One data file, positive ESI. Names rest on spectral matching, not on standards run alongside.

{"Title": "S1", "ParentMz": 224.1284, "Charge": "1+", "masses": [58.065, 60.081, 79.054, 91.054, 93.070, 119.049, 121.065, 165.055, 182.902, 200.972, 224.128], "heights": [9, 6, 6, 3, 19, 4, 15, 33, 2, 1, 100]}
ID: Ion formula C12H18NO3+; adduct and structure open. (p = 1.00). RT = 0.0 min.
Structure candidates for C12H18NO3 [M]+, most likely first: tyrosine betaine, C[N+](C)(C)C(Cc1ccc(O)cc1)C(=O)O, p=0.10; C[N+](C)(C)CC(OC(=O)O)c1ccccc1 (in silico), p=0.05; none of these, p=0.85
Fragment ions: 58.065: C3H8N+; 60.081: C3H10N+; 79.054: C6H7+; 91.054: C7H7+; 93.070: C7H9+; 119.049: C8H7O+; 121.065: C8H9O+; 165.055: C9H9O3+ loss of C3H9N; 224.128: C12H18NO3+ (precursor)

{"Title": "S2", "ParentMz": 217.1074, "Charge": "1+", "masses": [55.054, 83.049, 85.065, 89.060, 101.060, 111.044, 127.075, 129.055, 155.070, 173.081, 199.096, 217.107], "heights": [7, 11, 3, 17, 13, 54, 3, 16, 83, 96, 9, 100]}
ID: Ion formula C10H17O5+; adduct and structure open. (p = 0.99). RT = 0.1 min.
Fragment ions: 55.054: C4H7+; 83.049: C5H7O+; 89.060: C4H9O2+; 101.060: C5H9O2+; 111.044: C6H7O2+; 129.055: C6H9O3+ loss of C4H8O2; 155.070: C8H11O3+ loss of C2H6O2; 173.081: C8H13O4+ loss of C2H4O; 199.096: C10H15O4+ loss of H2O; 217.107: C10H17O5+ (precursor)

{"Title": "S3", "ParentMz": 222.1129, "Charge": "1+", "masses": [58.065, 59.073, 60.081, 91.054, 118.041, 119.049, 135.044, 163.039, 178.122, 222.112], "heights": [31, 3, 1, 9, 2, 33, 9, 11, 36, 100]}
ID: Ion formula C12H16NO3+; adduct and structure open. (p = 1.00). RT = 0.1 min.
Structure candidates for C12H16NO3 [M]+, most likely first: C[N+](C)(C)CC(=O)c1ccc(C(=O)O)cc1 (in silico), p=0.09; C[N+](C)(C)C(C(=O)O)C(=O)c1ccccc1 (in silico), p=0.07; none of these, p=0.84
Fragment ions: 58.065: C3H8N+; 91.054: C7H7+; 119.049: C8H7O+; 135.044: C8H7O2+ loss of C4H9NO; 163.039: C9H7O3+ loss of C3H9N; 178.122: C11H16NO+ loss of CO2; 222.112: C12H16NO3+ (precursor)

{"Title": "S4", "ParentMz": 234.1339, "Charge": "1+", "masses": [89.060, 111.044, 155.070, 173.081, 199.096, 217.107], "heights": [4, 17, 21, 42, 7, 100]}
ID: Ion formula C10H20NO5+; adduct and structure open. (p = 1.00). RT = 0.1 min.
Fragment ions: 89.060: C4H9O2+; 111.044: C6H7O2+; 155.070: C8H11O3+ loss of C2H9NO2; 173.081: C8H13O4+ loss of C2H7NO; 199.096: C10H15O4+ loss of H2O + NH3; 217.107: C10H17O5+ loss of NH3

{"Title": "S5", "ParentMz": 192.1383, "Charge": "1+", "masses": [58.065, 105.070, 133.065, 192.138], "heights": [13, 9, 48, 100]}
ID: Ion formula C12H18NO+; adduct and structure open. (p = 0.91). RT = 0.4 min.
Structure candidates for C12H18NO [M]+, most likely first: (4-acetylphenyl)methyl-trimethylazanium, CC(=O)c1ccc(C[N+](C)(C)C)cc1, p=0.30; none of these, p=0.70
Fragment ions: 58.065: C3H8N+; 105.070: C8H9+ loss of C4H9NO; 133.065: C9H9O+ loss of C3H9N; 192.138: C12H18NO+ (precursor)

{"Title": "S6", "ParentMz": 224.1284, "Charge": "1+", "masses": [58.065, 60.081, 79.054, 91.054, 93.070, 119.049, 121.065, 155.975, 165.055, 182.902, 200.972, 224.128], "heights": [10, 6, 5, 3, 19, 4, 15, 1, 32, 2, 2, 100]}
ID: Ion formula C12H18NO3+; adduct and structure open. (p = 1.00). RT = 0.6 min.
Structure candidates for C12H18NO3 [M]+, most likely first: tyrosine betaine, C[N+](C)(C)C(Cc1ccc(O)cc1)C(=O)O, p=0.10; C[N+](C)(C)CC(OC(=O)O)c1ccccc1 (in silico), p=0.05; none of these, p=0.85
Fragment ions: 58.065: C3H8N+; 60.081: C3H10N+; 79.054: C6H7+; 91.054: C7H7+; 93.070: C7H9+; 119.049: C8H7O+; 121.065: C8H9O+; 165.055: C9H9O3+ loss of C3H9N; 224.128: C12H18NO3+ (precursor)

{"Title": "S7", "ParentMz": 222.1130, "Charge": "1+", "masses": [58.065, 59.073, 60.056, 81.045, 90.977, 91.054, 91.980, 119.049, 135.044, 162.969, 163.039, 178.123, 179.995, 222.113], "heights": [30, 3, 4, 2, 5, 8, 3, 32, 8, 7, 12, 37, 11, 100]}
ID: Ion formula C12H16NO3+; adduct and structure open. (p = 1.00). RT = 0.7 min.
Structure candidates for C12H16NO3 [M]+, most likely first: C[N+](C)(C)CC(=O)c1ccc(C(=O)O)cc1 (in silico), p=0.09; C[N+](C)(C)C(C(=O)O)C(=O)c1ccccc1 (in silico), p=0.07; none of these, p=0.84
Fragment ions: 58.065: C3H8N+; 91.054: C7H7+; 119.049: C8H7O+; 135.044: C8H7O2+ loss of C4H9NO; 163.039: C9H7O3+ loss of C3H9N; 178.123: C11H16NO+ loss of CO2; 222.113: C12H16NO3+ (precursor)

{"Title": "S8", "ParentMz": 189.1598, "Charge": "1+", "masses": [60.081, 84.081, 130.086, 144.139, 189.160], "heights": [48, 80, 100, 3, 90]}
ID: Ion formula C9H21N2O2+; adduct and structure open. (p = 1.00). RT = 0.8 min.
Fragment ions: 60.081: C3H10N+; 84.081: C5H10N+; 130.086: C6H12NO2+ loss of C3H9N; 189.160: C9H21N2O2+ (precursor)

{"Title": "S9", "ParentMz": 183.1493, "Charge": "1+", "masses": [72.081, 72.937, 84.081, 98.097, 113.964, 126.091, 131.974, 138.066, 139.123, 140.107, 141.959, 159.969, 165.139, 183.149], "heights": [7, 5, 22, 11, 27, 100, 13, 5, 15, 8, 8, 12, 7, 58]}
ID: Ion formula C10H19N2O+; adduct and structure open. (p = 0.95). RT = 0.9 min.
Fragment ions: 72.081: C4H10N+; 84.081: C5H10N+ loss of C5H9NO; 98.097: C6H12N+ loss of C4H7NO; 126.091: C7H12NO+ loss of C3H7N; 139.123: C8H15N2+ loss of C2H4O; 140.107: C8H14NO+ loss of C2H5N; 165.139: C10H17N2+ loss of H2O; 183.149: C10H19N2O+ (precursor)

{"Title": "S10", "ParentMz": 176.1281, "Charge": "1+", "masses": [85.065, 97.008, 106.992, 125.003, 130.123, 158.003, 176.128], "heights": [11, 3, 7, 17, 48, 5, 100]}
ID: Ion formula C8H18NO3+; adduct and structure open. (p = 0.98). RT = 1.0 min.
Fragment ions: 85.065: C5H9O+ loss of C3H9NO2; 130.123: C7H16NO+ loss of CH2O2; 176.128: C8H18NO3+ (precursor)

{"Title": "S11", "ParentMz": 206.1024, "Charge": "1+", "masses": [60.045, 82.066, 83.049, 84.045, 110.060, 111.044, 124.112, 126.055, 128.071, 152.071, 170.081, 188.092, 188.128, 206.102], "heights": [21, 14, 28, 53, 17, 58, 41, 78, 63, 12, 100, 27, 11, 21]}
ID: C8H16NO5+; most likely C8H15NO5 as [M+H]+. No structure assigned. (p = 0.90). RT = 1.0 min.
Fragment ions: 60.045: C2H6NO+; 82.066: C5H8N+; 83.049: C5H7O+; 84.045: C4H6NO+; 110.060: C6H8NO+ loss of C2H8O4; 111.044: C6H7O2+ loss of C2H9NO3; 126.055: C6H8NO2+ loss of C2H8O3; 128.071: C6H10NO2+ loss of C2H6O3; 152.071: C8H10NO2+ loss of 3 H2O; 170.081: C8H12NO3+ loss of 2 H2O; 188.092: C8H14NO4+ loss of H2O; 206.102: C8H16NO5+ (precursor)

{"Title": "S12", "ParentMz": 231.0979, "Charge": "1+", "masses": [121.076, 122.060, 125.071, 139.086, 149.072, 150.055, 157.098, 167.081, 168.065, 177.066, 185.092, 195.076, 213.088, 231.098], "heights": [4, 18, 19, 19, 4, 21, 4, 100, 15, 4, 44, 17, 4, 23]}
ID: C9H15N2O5+; most likely C9H14N2O5 as [M+H]+. No structure assigned. (p = 0.86). RT = 1.0 min.
Fragment ions: 122.060: C7H8NO+; 125.071: C6H9N2O+; 139.086: C7H11N2O+ loss of C2H4O4; 150.055: C8H8NO2+ loss of CH7NO3; 167.081: C8H11N2O2+ loss of CH2O2 + H2O; 168.065: C8H10NO3+ loss of CH5NO2; 185.092: C8H13N2O3+ loss of CH2O2; 195.076: C9H11N2O3+ loss of 2 H2O; 213.088: C9H13N2O4+ loss of H2O; 231.098: C9H15N2O5+ (precursor)

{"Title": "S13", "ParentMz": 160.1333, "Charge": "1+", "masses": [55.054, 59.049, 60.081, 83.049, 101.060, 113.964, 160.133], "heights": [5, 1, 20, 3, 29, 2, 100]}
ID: Ion formula C8H18NO2+; adduct and structure open. (p = 1.00). RT = 1.0 min.
Fragment ions: 55.054: C4H7+; 60.081: C3H10N+; 83.049: C5H7O+ loss of C3H11NO; 101.060: C5H9O2+ loss of C3H9N; 160.133: C8H18NO2+ (precursor)

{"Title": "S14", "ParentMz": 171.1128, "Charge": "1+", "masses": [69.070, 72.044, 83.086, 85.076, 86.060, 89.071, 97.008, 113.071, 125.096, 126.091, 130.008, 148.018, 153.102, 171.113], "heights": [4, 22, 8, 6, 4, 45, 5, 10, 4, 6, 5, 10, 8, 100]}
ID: Ion formula C8H15N2O2+; adduct and structure open. (p = 0.99). RT = 1.1 min.
Fragment ions: 69.070: C5H9+; 72.044: C3H6NO+ loss of C5H9NO; 83.086: C6H11+ loss of C2H4N2O2; 85.076: C4H9N2+ loss of C4H6O2; 86.060: C4H8NO+ loss of C4H7NO; 89.071: C3H9N2O+ loss of C5H6O; 113.071: C5H9N2O+ loss of C3H6O; 126.091: C7H12NO+ loss of CH3NO; 153.102: C8H13N2O+ loss of H2O; 171.113: C8H15N2O2+ (precursor)

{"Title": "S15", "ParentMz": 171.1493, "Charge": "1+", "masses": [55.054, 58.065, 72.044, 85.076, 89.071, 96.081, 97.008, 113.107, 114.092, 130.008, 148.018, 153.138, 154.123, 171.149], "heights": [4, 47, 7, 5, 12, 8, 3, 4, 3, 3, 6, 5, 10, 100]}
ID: C9H19N2O+; most likely C9H18N2O as [M+H]+. No structure assigned. (p = 0.85). RT = 1.2 min.
Structure candidates for C9H18N2O [M+H]+, most likely first: CC1(C)CC(=NO)CC(C)(C)N1, p=0.10; none of these, p=0.90
Fragment ions: 55.054: C4H7+; 58.065: C3H8N+; 72.044: C3H6NO+ loss of C6H13N; 85.076: C4H9N2+ loss of C5H10O; 89.071: C3H9N2O+ loss of C6H10; 96.081: C6H10N+ loss of C3H9NO; 113.107: C6H13N2+ loss of C3H6O; 114.092: C6H12NO+ loss of C3H7N; 153.138: C9H17N2+ loss of H2O; 154.123: C9H16NO+ loss of NH3; 171.149: C9H19N2O+ (precursor)

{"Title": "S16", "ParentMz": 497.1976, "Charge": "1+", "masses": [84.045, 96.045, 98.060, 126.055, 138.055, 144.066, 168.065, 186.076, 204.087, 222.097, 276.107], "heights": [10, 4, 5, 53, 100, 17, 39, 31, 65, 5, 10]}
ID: Putatively (NAG)(NAM)-None (C19H32N2O13, [M+H]+): CC(=O)NC1C(OC2C(CO)OC(O)C(NC(C)=O)C2OC(C)C(=O)O)OC(CO)C(O)C1O. Belongs to Organooxygen compounds. RT = 1.2 min.
Fragment ions: 84.045: C4H6NO+; 98.060: C5H8NO+; 126.055: C6H8NO2+; 138.055: C7H8NO2+; 144.066: C6H10NO3+; 168.065: C8H10NO3+; 186.076: C8H12NO4+; 204.087: C8H14NO5+ HexNAc oxonium; 276.107: C11H18NO7+ (piece *C1C(CO)OC(O)C(NC(C)=O)C1OC(C)C(=O)O)

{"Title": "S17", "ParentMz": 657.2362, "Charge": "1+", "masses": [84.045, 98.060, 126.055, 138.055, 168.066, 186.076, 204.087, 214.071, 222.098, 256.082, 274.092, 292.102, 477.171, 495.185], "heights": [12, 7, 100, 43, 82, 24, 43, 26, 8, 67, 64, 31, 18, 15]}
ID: Ion formula C25H41N2O18+; adduct and structure open. (p = 1.00). RT = 1.2 min.
Fragment ions: 84.045: C4H6NO+; 98.060: C5H8NO+; 126.055: C6H8NO2+; 138.055: C7H8NO2+; 168.066: C8H10NO3+; 186.076: C8H12NO4+; 204.087: C8H14NO5+; 214.071: C9H12NO5+; 222.098: C8H16NO6+; 256.082: C11H14NO6+; 274.092: C11H16NO7+; 292.102: C11H18NO8+; 477.171: C19H29N2O12+; 495.185: C24H31O11+

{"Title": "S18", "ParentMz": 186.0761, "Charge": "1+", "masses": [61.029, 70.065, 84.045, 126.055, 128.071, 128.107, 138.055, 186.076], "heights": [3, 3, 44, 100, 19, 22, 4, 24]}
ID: Ion formula C8H12NO4+; adduct and structure open. (p = 0.99). RT = 1.7 min.
Fragment ions: 84.045: C4H6NO+; 126.055: C6H8NO2+ loss of C2H4O2; 128.071: C6H10NO2+ loss of C2H2O2; 186.076: C8H12NO4+ (precursor)

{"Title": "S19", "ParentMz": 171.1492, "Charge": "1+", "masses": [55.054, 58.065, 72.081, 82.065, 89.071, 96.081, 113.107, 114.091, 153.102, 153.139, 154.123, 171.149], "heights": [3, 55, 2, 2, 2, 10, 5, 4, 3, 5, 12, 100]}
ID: C9H19N2O+; most likely C9H18N2O as [M+H]+. No structure assigned. (p = 0.98). RT = 1.8 min.
Structure candidates for C9H18N2O [M+H]+, most likely first: CC1(C)CC(=NO)CC(C)(C)N1, p=0.38; none of these, p=0.62
Fragment ions: 55.054: C4H7+; 58.065: C3H8N+; 72.081: C4H10N+ loss of C5H9NO; 89.071: C3H9N2O+ loss of C6H10; 96.081: C6H10N+ loss of C3H9NO; 113.107: C6H13N2+ loss of C3H6O; 114.091: C6H12NO+ loss of C3H7N; 153.139: C9H17N2+ loss of H2O; 154.123: C9H16NO+ loss of NH3; 171.149: C9H19N2O+ (precursor)

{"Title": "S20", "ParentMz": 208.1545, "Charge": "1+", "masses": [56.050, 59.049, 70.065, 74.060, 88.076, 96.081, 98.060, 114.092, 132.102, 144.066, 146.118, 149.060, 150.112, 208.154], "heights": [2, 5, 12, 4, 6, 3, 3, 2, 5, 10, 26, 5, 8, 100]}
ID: Ion formula C9H22NO4+; adduct and structure open. (p = 0.93). RT = 1.8 min.
Fragment ions: 56.050: C3H6N+; 59.049: C3H7O+; 70.065: C4H8N+; 74.060: C3H8NO+; 88.076: C4H10NO+; 96.081: C6H10N+; 98.060: C5H8NO+; 114.092: C6H12NO+ loss of C3H10O3; 132.102: C6H14NO2+ loss of C3H8O2; 146.118: C7H16NO2+ loss of C2H6O2; 150.112: C6H16NO3+ loss of C3H6O; 208.154: C9H22NO4+ (precursor)

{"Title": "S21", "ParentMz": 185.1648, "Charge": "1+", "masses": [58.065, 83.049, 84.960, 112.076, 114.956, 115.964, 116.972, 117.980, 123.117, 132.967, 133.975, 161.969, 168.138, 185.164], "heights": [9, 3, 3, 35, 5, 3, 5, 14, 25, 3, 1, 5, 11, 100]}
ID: Ion formula C10H21N2O+; adduct and structure open. (p = 0.96). RT = 1.8 min.
Fragment ions: 58.065: C3H8N+; 83.049: C5H7O+; 112.076: C6H10NO+ loss of C4H11N; 123.117: C9H15+ loss of CH6N2O; 168.138: C10H18NO+ loss of NH3; 185.164: C10H21N2O+ (precursor)

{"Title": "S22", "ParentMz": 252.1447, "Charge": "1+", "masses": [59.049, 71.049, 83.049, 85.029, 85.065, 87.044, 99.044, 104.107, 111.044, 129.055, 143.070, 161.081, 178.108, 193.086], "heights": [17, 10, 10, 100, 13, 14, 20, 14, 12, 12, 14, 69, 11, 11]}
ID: C10H22NO6+; most likely C10H18O6 as [M+NH4]+. No structure assigned. (p = 0.91). RT = 2.0 min.
Fragment ions: 59.049: C3H7O+; 71.049: C4H7O+; 83.049: C5H7O+; 85.029: C4H5O2+; 85.065: C5H9O+; 87.044: C4H7O2+; 99.044: C5H7O2+; 111.044: C6H7O2+; 129.055: C6H9O3+; 143.070: C7H11O3+; 161.081: C7H13O4+ loss of C3H9NO2; 178.108: C7H16NO4+ loss of C3H6O2

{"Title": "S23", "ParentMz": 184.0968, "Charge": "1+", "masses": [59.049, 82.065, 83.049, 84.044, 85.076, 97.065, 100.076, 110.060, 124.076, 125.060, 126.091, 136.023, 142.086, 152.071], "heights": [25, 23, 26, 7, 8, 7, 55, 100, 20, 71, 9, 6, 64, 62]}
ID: Ion formula C9H14NO3+; adduct and structure open. Possibly formed in the source. (p = 0.99). RT = 2.0 min.
Fragment ions: 59.049: C3H7O+; 82.065: C5H8N+; 83.049: C5H7O+; 84.044: C4H6NO+; 97.065: C6H9O+ loss of C3H5NO2; 100.076: C5H10NO+ loss of C4H4O2; 110.060: C6H8NO+ loss of C3H6O2; 124.076: C7H10NO+ loss of C2H4O2; 125.060: C7H9O2+ loss of C2H5NO; 126.091: C7H12NO+ loss of C2H2O2; 142.086: C7H12NO2+ loss of C2H2O; 152.071: C8H10NO2+ loss of CH4O

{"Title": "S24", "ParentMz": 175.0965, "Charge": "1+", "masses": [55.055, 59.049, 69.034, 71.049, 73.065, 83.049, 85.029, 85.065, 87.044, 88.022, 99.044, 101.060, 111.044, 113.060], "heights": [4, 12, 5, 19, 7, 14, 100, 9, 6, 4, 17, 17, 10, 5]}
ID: Ion formula C8H15O4+; adduct and structure open. (p = 1.00). RT = 2.1 min.
Fragment ions: 59.049: C3H7O+; 69.034: C4H5O+; 71.049: C4H7O+; 73.065: C4H9O+; 83.049: C5H7O+ loss of C3H8O3; 85.029: C4H5O2+ loss of C4H10O2; 85.065: C5H9O+ loss of C3H6O3; 87.044: C4H7O2+ loss of C4H8O2; 99.044: C5H7O2+ loss of C3H8O2; 101.060: C5H9O2+ loss of C3H6O2; 111.044: C6H7O2+ loss of C2H8O2; 113.060: C6H9O2+ loss of C2H6O2

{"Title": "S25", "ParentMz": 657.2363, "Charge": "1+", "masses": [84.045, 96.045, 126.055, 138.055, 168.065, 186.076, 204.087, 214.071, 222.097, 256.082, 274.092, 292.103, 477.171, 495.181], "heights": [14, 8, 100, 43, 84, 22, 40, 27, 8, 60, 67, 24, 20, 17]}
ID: Ion formula C25H41N2O18+; adduct and structure open. Class: Organooxygen compounds. (p = 1.00). RT = 2.1 min.
Fragment ions: 84.045: C4H6NO+; 96.045: C5H6NO+; 126.055: C6H8NO2+; 138.055: C7H8NO2+; 168.065: C8H10NO3+; 186.076: C8H12NO4+; 204.087: C8H14NO5+; 214.071: C9H12NO5+; 222.097: C8H16NO6+; 256.082: C11H14NO6+; 274.092: C11H16NO7+; 292.103: C11H18NO8+; 477.171: C19H29N2O12+; 495.181: C19H31N2O13+

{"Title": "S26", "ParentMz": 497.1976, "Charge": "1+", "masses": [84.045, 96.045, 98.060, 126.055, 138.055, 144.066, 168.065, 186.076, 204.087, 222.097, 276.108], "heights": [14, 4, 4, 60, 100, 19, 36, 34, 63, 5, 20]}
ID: Putatively (NAG)(NAM)-None (C19H32N2O13, [M+H]+): CC(=O)NC1C(OC2C(CO)OC(O)C(NC(C)=O)C2OC(C)C(=O)O)OC(CO)C(O)C1O. Compound class: Organic oxygen compounds > Organooxygen compounds. RT = 2.1 min.
Fragment ions: 84.045: C4H6NO+; 98.060: C5H8NO+; 126.055: C6H8NO2+; 138.055: C7H8NO2+; 144.066: C6H10NO3+; 168.065: C8H10NO3+; 186.076: C8H12NO4+; 204.087: C8H14NO5+ HexNAc oxonium; 276.108: C11H18NO7+ (piece *C1C(CO)OC(O)C(NC(C)=O)C1OC(C)C(=O)O)

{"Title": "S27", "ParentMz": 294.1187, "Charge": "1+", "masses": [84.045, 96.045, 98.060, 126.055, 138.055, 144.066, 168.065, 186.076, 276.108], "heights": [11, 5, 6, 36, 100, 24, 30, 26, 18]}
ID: Level 2: N-Acetylmuramic Acid | C11H19NO8 | [M+H]+ | OC1C(CO)OC(O)C(NC(C)=O)C1OC(C)C(=O)O. RT = 2.2 min.
Fragment ions: 84.045: C4H6NO+; 96.045: C5H6NO+; 98.060: C5H8NO+; 126.055: C6H8NO2+; 138.055: C7H8NO2+; 144.066: C6H10NO3+; 168.065: C8H10NO3+; 186.076: C8H12NO4+; 276.108: C11H18NO7+ loss of H2O

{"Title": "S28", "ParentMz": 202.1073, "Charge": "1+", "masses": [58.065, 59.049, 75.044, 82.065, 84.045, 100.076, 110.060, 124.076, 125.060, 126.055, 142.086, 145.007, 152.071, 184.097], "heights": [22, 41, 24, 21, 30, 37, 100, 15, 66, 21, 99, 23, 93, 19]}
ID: Ion formula C9H16NO4+; adduct and structure open. (p = 0.93). RT = 2.2 min.
Fragment ions: 58.065: C3H8N+; 59.049: C3H7O+; 75.044: C3H7O2+; 82.065: C5H8N+; 84.045: C4H6NO+; 100.076: C5H10NO+; 110.060: C6H8NO+ loss of C3H8O3; 124.076: C7H10NO+ loss of C2H6O3; 125.060: C7H9O2+ loss of C2H7NO2; 126.055: C6H8NO2+ loss of C3H8O2; 142.086: C7H12NO2+ loss of C2H4O2; 152.071: C8H10NO2+ loss of CH6O2; 184.097: C9H14NO3+ loss of H2O

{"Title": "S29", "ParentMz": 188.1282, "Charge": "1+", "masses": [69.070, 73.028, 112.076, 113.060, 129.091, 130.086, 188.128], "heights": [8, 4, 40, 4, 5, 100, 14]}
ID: C9H18NO3+; most likely C9H17NO3 as [M+H]+. No structure assigned. Class: Carboxylic acids and derivatives. (p = 0.95). RT = 2.2 min.
Structure candidates for C9H17NO3 [M+H]+, most likely first: CC(=O)CC(C)NCCCC(=O)O, p=0.46; CC(=O)CC(C)NC(C)(C)C(=O)O, p=0.13; none of these, p=0.41
Fragment ions: 69.070: C5H9+; 112.076: C6H10NO+ loss of C3H8O2; 113.060: C6H9O2+ loss of C3H9NO; 129.091: C7H13O2+ loss of C2H5NO; 130.086: C6H12NO2+ loss of C3H6O; 188.128: C9H18NO3+ (precursor)

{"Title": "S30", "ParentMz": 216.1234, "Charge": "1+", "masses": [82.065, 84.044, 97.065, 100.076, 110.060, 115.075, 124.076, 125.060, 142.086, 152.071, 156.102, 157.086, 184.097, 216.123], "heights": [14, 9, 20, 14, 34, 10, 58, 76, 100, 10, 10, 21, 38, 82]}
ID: Ion formula C10H18NO4+; adduct and structure open. (p = 1.00). RT = 2.3 min.
Structure candidates for C10H19NO5 [M+H-H2O]+, most likely first: N-(4-hydroxy-5,6-dimethoxy-2-methyloxan-3-yl)acetamide, COC1OC(C)C(NC(C)=O)C(O)C1OC, p=0.15; COC1C(O)OC(C)C(NC(C)=O)C1OC (in silico), p=0.05; none of these, p=0.80
Fragment ions: 82.065: C5H8N+; 84.044: C4H6NO+; 97.065: C6H9O+; 100.076: C5H10NO+; 110.060: C6H8NO+; 115.075: C6H11O2+; 124.076: C7H10NO+ loss of C3H8O3; 125.060: C7H9O2+ loss of C3H9NO2; 142.086: C7H12NO2+ loss of C3H6O2; 152.071: C8H10NO2+ loss of C2H8O2; 156.102: C8H14NO2+ loss of C2H4O2; 157.086: C8H13O3+ loss of C2H5NO; 184.097: C9H14NO3+ loss of CH4O; 216.123: C10H18NO4+ (precursor)

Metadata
Organism listed for the study: Cyanobacteria
Acquired on: Q Exactive
Study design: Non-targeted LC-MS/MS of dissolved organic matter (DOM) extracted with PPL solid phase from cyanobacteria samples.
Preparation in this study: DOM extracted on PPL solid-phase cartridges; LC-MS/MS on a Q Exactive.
Material: dissolved organic matter PPL extract
Extract: PPL solid phase extraction
Study: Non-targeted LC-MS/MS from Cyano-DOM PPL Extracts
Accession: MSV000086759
